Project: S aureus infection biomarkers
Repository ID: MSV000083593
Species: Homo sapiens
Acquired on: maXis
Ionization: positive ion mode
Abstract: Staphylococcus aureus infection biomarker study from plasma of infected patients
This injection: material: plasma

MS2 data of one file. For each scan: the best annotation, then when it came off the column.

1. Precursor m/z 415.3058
81.0714 3
97.1009 13 C7H13+
107.0835 9
109.0644 4 C7H9O+
109.1030 4
121.1004 3
123.0808 3
123.1169 5 C9H15+
125.0958 34 C8H13O+
126.0983 5
135.0764 3
141.1273 26 C9H17O+
142.1347 3
143.1064 6 C8H15O2+
153.0896 9 C9H13O2+
159.1376 9 C9H19O2+
171.1009 19 C9H15O3+
189.1114 27 C9H17O4+
190.1152 3
221.1530 7 C14H21O2+
222.1538 3
227.2009 100 C14H27O2+
228.2039 12
239.1636 19 C14H23O3+
240.1682 4
257.1747 69 C14H25O4+
258.1784 13
397.2950 14 C23H41O5+
-> Likely formula C23H42O6 ([M+H]+, ion C23H43O6+). Likely class: Fatty Acyls. (p = 0.98). Retention 7.64 min.
Structure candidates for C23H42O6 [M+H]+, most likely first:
  CCCCCCCCC(=O)OCC(C)(C)COC(=O)CCCCCCCC(=O)O (in silico) 15%
  CC(CC(=O)OCC(C)(C)COC(=O)CC(C)CC(C)(C)C(=O)O)CC(C)(C)C (in silico) 5%
  something else 80%

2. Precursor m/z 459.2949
93.0702 6 C7H9+
97.1004 32 C7H13+
98.1059 4
107.0850 22 C8H11+
109.0999 5 C8H13+
111.0802 6 C7H11O+
125.0955 100 C8H13O+
126.0984 7
135.0799 17 C9H11O+
153.0910 35 C9H13O2+
154.0953 4
157.1235 13
171.1011 36 C9H15O3+
172.1057 6
185.1175 21 C10H17O3+
189.1112 47 C9H17O4+
203.1276 76 C10H19O4+
204.1323 10
217.1413 4
221.1539 15 C14H21O2+
239.1647 37 C14H23O3+
240.1713 4
257.1749 98 C14H25O4+
258.1775 15
271.1906 89 C15H27O4+
272.1930 11
427.2726 6
441.2827 19 C24H41O7+
-> Likely formula C24H42O8 ([M+H]+, ion C24H43O8+). Likely class: Fatty Acyls. (p = 0.99). Retention 6.71 min.
Structure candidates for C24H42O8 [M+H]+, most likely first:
  COC(=O)CCCCCCCC(=O)OCC(C)(C)COC(=O)CCCCCCCC(=O)O (in silico) 19%
  something else 81%

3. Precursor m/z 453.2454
97.1001 1 C7H13+
107.0841 1 C8H11+
125.0945 6 C8H13O+
135.0791 1
147.1163 1
153.0901 2 C9H13O2+
157.1271 1
171.0997 1
189.1111 3 C9H17O4+
193.1232 1
203.1281 4 C10H19O4+
211.0536 1
211.0938 17 C9H16NaO4+
211.1323 1
212.0979 2
225.1094 23
226.1106 3
229.1426 11 C12H21O4+
230.1495 1
243.1597 14 C13H23O4+
244.1360 1
244.1641 2
251.1253 4
265.1399 7 C13H22NaO4+
266.1449 1
293.1715 1
451.2696 2
453.2457 100 C22H38NaO8+ precursor
-> Likely formula C22H38O8 ([M+Na]+, ion C22H38NaO8+). Another ion of the same compound would help confirm this. (p = 0.92). Retention 6.22 min.

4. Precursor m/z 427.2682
81.0715 3
83.0495 3
97.1006 47 C7H13+
98.1021 6
101.0953 4 C6H13O+
107.0849 22 C8H11+
109.0639 4
109.1002 4 C8H13+
119.0840 5 C9H11+
125.0944 100 C8H13O+
126.0994 8
135.0792 15 C9H11O+
143.1041 7
153.0892 29 C9H13O2+
171.1001 33 C9H15O3+
172.1037 5
175.1431 3
189.1119 60 C9H17O4+
190.1183 7
203.1413 5 C14H19O+
221.1538 22 C14H21O2+
222.1569 3
239.1646 38 C14H23O3+
240.1663 9
257.1756 60 C14H25O4+
258.1793 14
409.2614 8
427.2702 29 C23H39O7+ precursor
-> The ion is C23H39O7+. Another ion of the same compound would help confirm this. (p = 0.94). Retention 5.96 min.

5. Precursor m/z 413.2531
91.0536 5 C7H7+
97.1020 2
105.0678 5
107.0845 11 C8H11+
119.0847 100 C9H11+
120.0878 4
125.0945 7 C8H13O+
133.0627 4
135.0797 16 C9H11O+
139.0741 2
153.0887 4
171.1006 4
189.1076 3
221.1555 3
225.1471 3
243.1584 5 C13H23O4+
257.1738 3
413.2517 5 C22H37O7+ precursor
-> The ion is C22H37O7+. Another ion of the same compound would help confirm this. (p = 0.94). Retention 5.72 min.

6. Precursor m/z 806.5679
171.1015 3
184.0730 100 C5H15NO4P+
185.0761 5
189.1121 3
257.1749 11 C14H25O4+
343.2475 4 C19H35O5+
427.2695 8
513.3431 11
514.3461 4
683.4365 3
769.5119 6
770.5122 3
806.5698 5 C46H81NO8P+ precursor
-> Lipid: PC 38:6 (C46H80NO8P, [M+H]+). Retention 7.95 min.

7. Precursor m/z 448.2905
97.1014 8 C7H13+
107.0858 4
111.0796 23 C7H11O+
125.0599 28 C7H9O2+
125.0959 19 C8H13O+
129.0927 5
143.0693 36 C7H11O3+
153.0881 8
157.0828 10
171.1000 15 C9H15O3+
175.0960 11 C8H15O4+
185.1205 6
189.1103 41 C9H17O4+
203.1256 13 C10H19O4+
211.1373 6
225.1487 4
229.1420 7 C12H21O4+
239.1634 19 C14H23O3+
240.1617 5
243.1582 55 C13H23O4+
244.1615 15
257.1734 100 C14H25O4+
258.1794 11
271.1899 40 C15H27O4+
381.2249 7 C21H33O6+
399.2332 6 C21H35O7+
413.2530 11 C22H37O7+
414.2578 3
-> Likely formula C22H38O8 ([M+NH4]+, ion C22H42NO8+). (p = 0.96). Retention 6.15 min.

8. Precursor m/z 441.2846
93.0673 6
97.1009 40 C7H13+
98.1027 4
105.0679 6
107.0847 27 C8H11+
109.0962 4
117.0715 6
125.0231 3
125.0961 100 C8H13O+
126.0965 10
135.0816 27
136.0841 7
153.0911 60 C9H13O2+
157.1221 8 C9H17O2+
171.1008 17 C9H15O3+
185.1143 18
189.1119 16 C9H17O4+
203.1286 30
204.1303 5
221.1508 13
222.1542 5
239.1179 4
239.1643 30 C14H23O3+
243.1674 4
257.1767 17
271.1889 31 C15H27O4+
272.1902 7
441.2855 7 C24H41O7+ precursor
-> The ion is C24H41O7+. Another ion of the same compound would help confirm this. (p = 0.97). Retention 6.69 min.

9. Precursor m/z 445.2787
97.1005 14 C7H13+
107.0845 8 C8H11+
125.0952 46 C8H13O+
126.0980 3
135.0793 4 C9H11O+
143.1064 3
153.0900 14 C9H13O2+
171.1009 33 C9H15O3+
172.1046 3
189.1113 40 C9H17O4+
190.1145 4
221.1532 11 C14H21O2+
239.1638 20 C14H23O3+
240.1674 3
257.1741 100 C14H25O4+
258.1776 14
409.2566 3
427.2680 25 C23H39O7+
428.2716 6
-> Likely formula C23H40O8 ([M+H]+, ion C23H41O8+). (p = 0.99). Retention 5.95 min.
Structure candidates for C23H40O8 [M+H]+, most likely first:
  CC(C)(COC(=O)CCCCCCCC(=O)O)COC(=O)CCCCCCCC(=O)O (in silico) 14%
  O=C(O)CCCCCCCC(=O)OCCCCCOC(=O)CCCCCCCC(=O)O (in silico) 4%
  something else 82%

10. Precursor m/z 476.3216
97.1006 17 C7H13+
98.1056 4
107.0839 5 C8H11+
111.0820 3
125.0956 72 C8H13O+
126.0976 9
135.0789 14 C9H11O+
153.0916 23
157.1220 13 C9H17O2+
171.1006 26 C9H15O3+
172.1062 4
185.1166 16 C10H17O3+
189.1120 37 C9H17O4+
203.1275 65 C10H19O4+
204.1316 6
221.1543 15 C14H21O2+
239.1630 29 C14H23O3+
240.1668 4
243.1572 4
257.1750 100 C14H25O4+
258.1793 10
271.1898 86 C15H27O4+
272.1952 12
409.2608 3
427.2681 14 C23H39O7+
428.2795 4
441.2825 19 C24H41O7+
442.2876 8
-> Likely formula C24H42O8 ([M+NH4]+, ion C24H46NO8+). Likely class: Fatty Acyls. (p = 1.00). Retention 6.71 min.

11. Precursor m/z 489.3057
97.1021 5
101.0588 9 C5H9O2+
107.0847 7 C8H11+
111.0442 21 C6H7O2+
125.0948 34 C8H13O+
126.0973 4
129.0554 16
143.1081 7
147.0664 4
153.0911 5 C9H13O2+
171.1023 26
189.1121 45 C9H17O4+
190.1133 4
197.1159 6 C11H17O3+
215.1259 35 C11H19O4+
216.1330 4
221.1543 10 C14H21O2+
229.1452 4
239.1657 26
240.1657 6
257.1745 100 C14H25O4+
258.1778 16
325.2376 3
343.2512 26
344.2437 6
385.2191 5 C20H33O7+
471.2948 20 C25H43O8+
472.2991 4
-> Likely formula C25H44O9 ([M+H]+, ion C25H45O9+). (p = 0.93). Retention 6.03 min.

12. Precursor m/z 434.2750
83.0493 5 C5H7O+
97.0491 4
107.0846 4 C8H11+
111.0410 19
115.0740 11 C6H11O2+
125.0981 24
129.0532 7 C6H9O3+
135.0811 5
143.0685 21 C7H11O3+
153.0928 9
157.0818 5
171.1039 16 C12H13N+•
189.0850 4
189.1094 30
190.1122 7
197.1229 4
203.1243 7
221.1523 4 C14H21O2+
229.1448 36 C15H19NO+•
230.1481 7
239.1624 18 C14H23O3+
257.1377 7 C13H21O5+
257.1744 100 C14H25O4+
258.1780 27
271.1886 35 C15H27O4+
385.2228 5 C20H33O7+
399.2436 5
400.2416 4
-> The ion is C21H40NO8+. (p = 0.99). Retention 5.93 min.

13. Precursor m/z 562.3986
97.1013 9 C7H13+
107.0852 6 C8H11+
125.0961 40 C8H13O+
126.0998 4
135.0806 7 C9H11O+
153.0912 15 C9H13O2+
157.1223 7 C9H17O2+
171.1026 28 C12H13N+•
185.1177 20 C10H17O3+
189.1127 41 C9H17O4+
203.1286 65 C13H17NO+•
204.1324 6
221.1548 14
239.1653 29 C17H21N+•
240.1690 4
257.1757 60 C17H23NO+•
258.1794 9
271.1910 100 C15H27O4+
272.1940 17
343.2486 53 C19H35O5+
344.2519 11
409.2596 4
427.2716 10
441.2861 30
442.2888 9
513.3428 22 C28H49O8+
514.3462 8
527.3582 8 C29H51O8+
-> The ion is C29H56NO9+. Likely class: Fatty Acyls. (p = 0.99). Retention 7.38 min.

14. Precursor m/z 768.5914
184.0729 100 C5H15NO4P+
185.0766 5
765.4778 22
766.4808 16
768.5905 2 C44H83NO7P+ precursor
-> ether phosphatidylcholine; PC O-36:4; C44H82NO7P; [M+H]+. Retention 8.39 min.

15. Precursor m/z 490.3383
97.1011 14 C7H13+
107.0865 11
121.1007 21 C9H13+
125.0950 49 C8H13O+
139.1104 57 C9H15O+
140.1137 10
153.0909 15 C9H13O2+
157.1222 9 C9H17O2+
171.1020 23 C9H15O3+
185.1180 21 C13H15N+•
189.1112 30 C9H17O4+
199.1336 22 C14H17N+•
203.1282 70 C10H19O4+
204.1322 9
217.1428 53 C11H21O4+
221.1525 6 C14H21O2+
235.1666 7 C15H23O2+
239.1632 23 C14H23O3+
253.1790 22 C15H25O3+
257.1746 79 C14H25O4+
258.1794 18
271.1907 100 C15H27O4+
272.1950 12
285.2066 75 C16H29O4+
286.2102 9
441.2859 16 C24H41O7+
455.3006 45 C25H43O7+
456.3040 10
-> The ion is C25H48NO8+. (p = 0.99). Retention 6.94 min.

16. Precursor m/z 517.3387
97.1011 9 C7H13+
104.1070 8 C5H14NO+
111.0803 17 C7H11O+
125.0954 35 C8H13O+
139.0755 17 C8H11O2+
153.0910 16 C9H13O2+
157.0860 66 C8H13O3+
171.1025 41
175.0967 60
184.0733 71 C5H15NO4P+
189.1135 71
207.1391 17
221.1554 22
225.1495 25
239.1650 32
240.1674 7
243.1597 100
244.1635 15
257.1758 100
258.1780 16
271.1907 7
329.2336 21
343.2495 35
395.2442 14
413.2543 75 C21H38N2O4P+
414.2580 18
499.3286 67 C26H48N2O5P+
500.3303 24
-> Likely formula C26H49N2O6P ([M+H]+, ion C26H50N2O6P+). (p = 0.91). Retention 6.42 min.

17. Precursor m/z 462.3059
97.0972 14
107.0843 6 C8H11+
109.0996 3
111.0815 3
125.0602 3
125.0959 42 C8H13O+
135.0824 4
144.1093 3
153.0906 9 C9H13O2+
161.1288 3
171.1024 45 C12H13N+•
175.1225 3
175.1471 3
189.1126 54 C9H17O4+
190.1154 9
215.1294 3
221.1527 10 C14H21O2+
229.1492 3
239.1678 14
243.1550 5
257.1746 100 C14H25O4+
258.1740 16
263.0785 5
313.1222 3
331.1425 4
409.2542 3
427.2695 33 C23H39O7+
428.2660 7
-> The ion is C23H44NO8+. (p = 0.99). Retention 5.99 min.
